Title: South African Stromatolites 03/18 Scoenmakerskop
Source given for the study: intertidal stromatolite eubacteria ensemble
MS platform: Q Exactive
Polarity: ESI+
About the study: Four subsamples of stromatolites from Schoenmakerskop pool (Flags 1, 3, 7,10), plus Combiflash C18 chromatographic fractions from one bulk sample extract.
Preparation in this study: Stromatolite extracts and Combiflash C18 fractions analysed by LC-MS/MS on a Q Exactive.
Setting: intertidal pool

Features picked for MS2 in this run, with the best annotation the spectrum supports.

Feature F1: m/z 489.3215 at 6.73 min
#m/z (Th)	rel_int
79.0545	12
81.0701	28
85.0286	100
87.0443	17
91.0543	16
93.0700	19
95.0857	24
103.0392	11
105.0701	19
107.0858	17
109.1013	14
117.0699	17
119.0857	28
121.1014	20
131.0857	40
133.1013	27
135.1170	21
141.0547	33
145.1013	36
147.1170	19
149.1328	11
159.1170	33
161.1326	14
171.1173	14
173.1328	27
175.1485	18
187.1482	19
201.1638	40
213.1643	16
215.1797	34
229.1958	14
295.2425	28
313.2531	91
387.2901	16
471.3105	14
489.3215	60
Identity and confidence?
Ion formula probably C29H45O6+.
Peaks: 79.0545 C6H7+; 81.0701 C6H9+; 85.0286 C4H5O2+; 87.0443 C4H7O2+; 91.0543 C7H7+; 93.0700 C7H9+; 95.0857 C7H11+; 103.0392 C4H7O3+; 105.0701 C8H9+; 107.0858 C8H11+; 109.1013 C8H13+; 117.0699 C9H9+; 119.0857 C9H11+; 121.1014 C9H13+; 131.0857 C10H11+; 133.1013 C10H13+; 135.1170 C10H15+; 141.0547 C7H9O3+; 145.1013 C11H13+; 147.1170 C11H15+; 149.1328 C11H17+; 159.1170 C12H15+; 161.1326 C12H17+; 171.1173 C13H15+; 173.1328 C13H17+; 175.1485 C13H19+; 187.1482 C14H19+; 201.1638 C15H21+; 213.1643 C16H21+; 215.1797 C16H23+; 229.1958 C17H25+; 295.2425 C22H31+ loss of C7H14O6; 313.2531 C22H33O+ loss of C7H12O5; 387.2901 C25H39O3+ loss of C4H6O3; 471.3105 C29H43O5+ loss of H2O; 489.3215 precursor

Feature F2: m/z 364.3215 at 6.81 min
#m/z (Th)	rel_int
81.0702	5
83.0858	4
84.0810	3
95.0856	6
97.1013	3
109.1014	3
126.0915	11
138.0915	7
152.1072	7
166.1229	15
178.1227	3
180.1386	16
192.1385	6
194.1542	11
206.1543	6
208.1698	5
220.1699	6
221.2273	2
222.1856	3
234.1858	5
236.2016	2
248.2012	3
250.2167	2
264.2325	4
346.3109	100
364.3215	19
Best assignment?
Ion formula C23H42NO2+; adduct and structure open.
Peaks: 81.0702 C6H9+; 95.0856 C7H11+; 126.0915 C7H12NO+; 138.0915 C8H12NO+; 152.1072 C9H14NO+; 166.1229 C10H16NO+ loss of C13H26O; 180.1386 C11H18NO+ loss of C12H24O; 192.1385 C12H18NO+ loss of C11H24O; 194.1542 C12H20NO+ loss of C11H22O; 206.1543 C13H20NO+ loss of C10H22O; 208.1698 C13H22NO+ loss of C10H20O; 220.1699 C14H22NO+ loss of C9H20O; 234.1858 C15H24NO+ loss of C8H18O; 346.3109 C23H40NO+ loss of H2O; 364.3215 precursor

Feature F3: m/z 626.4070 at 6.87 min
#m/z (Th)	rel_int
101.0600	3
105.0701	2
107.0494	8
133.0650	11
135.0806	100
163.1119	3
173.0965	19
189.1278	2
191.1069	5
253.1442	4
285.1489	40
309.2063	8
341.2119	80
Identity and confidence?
C37H56NO7+; most likely C37H52O7 as [M+NH4]+. No structure assigned.
Peaks: 107.0494 C7H7O+; 133.0650 C9H9O+; 135.0806 C9H11O+; 173.0965 C12H13O+; 191.1069 C12H15O2+; 285.1489 C18H21O3+; 309.2063 C18H29O4+; 341.2119 C22H29O3+

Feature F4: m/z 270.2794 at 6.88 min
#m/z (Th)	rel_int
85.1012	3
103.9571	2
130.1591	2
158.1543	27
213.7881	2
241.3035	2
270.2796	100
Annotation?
Ion formula C17H36NO+; adduct and structure open.
Chance of each structure for C17H35NO [M+H]+: 7-methyl-N-octyloctanamide, CCCCCCCCNC(=O)CCCCCC(C)C 0.27; N-octylnonanamide, CCCCCCCCNC(=O)CCCCCCCC 0.07; other 0.66
Peaks: 85.1012 C6H13+ loss of C11H23NO; 130.1591 C8H20N+ loss of C9H16O; 158.1543 C9H20NO+ loss of C8H16; 270.2796 precursor

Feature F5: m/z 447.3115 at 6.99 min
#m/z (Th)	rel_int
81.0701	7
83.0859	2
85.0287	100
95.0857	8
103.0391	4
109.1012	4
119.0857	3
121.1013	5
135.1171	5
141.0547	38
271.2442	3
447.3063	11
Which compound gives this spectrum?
Precursor ion composition C27H43O5+; no structure assigned.
Peaks: 81.0701 C6H9+; 85.0287 C4H5O2+; 95.0857 C7H11+; 109.1012 C8H13+; 121.1013 C9H13+; 135.1171 C10H15+; 141.0547 C7H9O3+; 447.3063 precursor
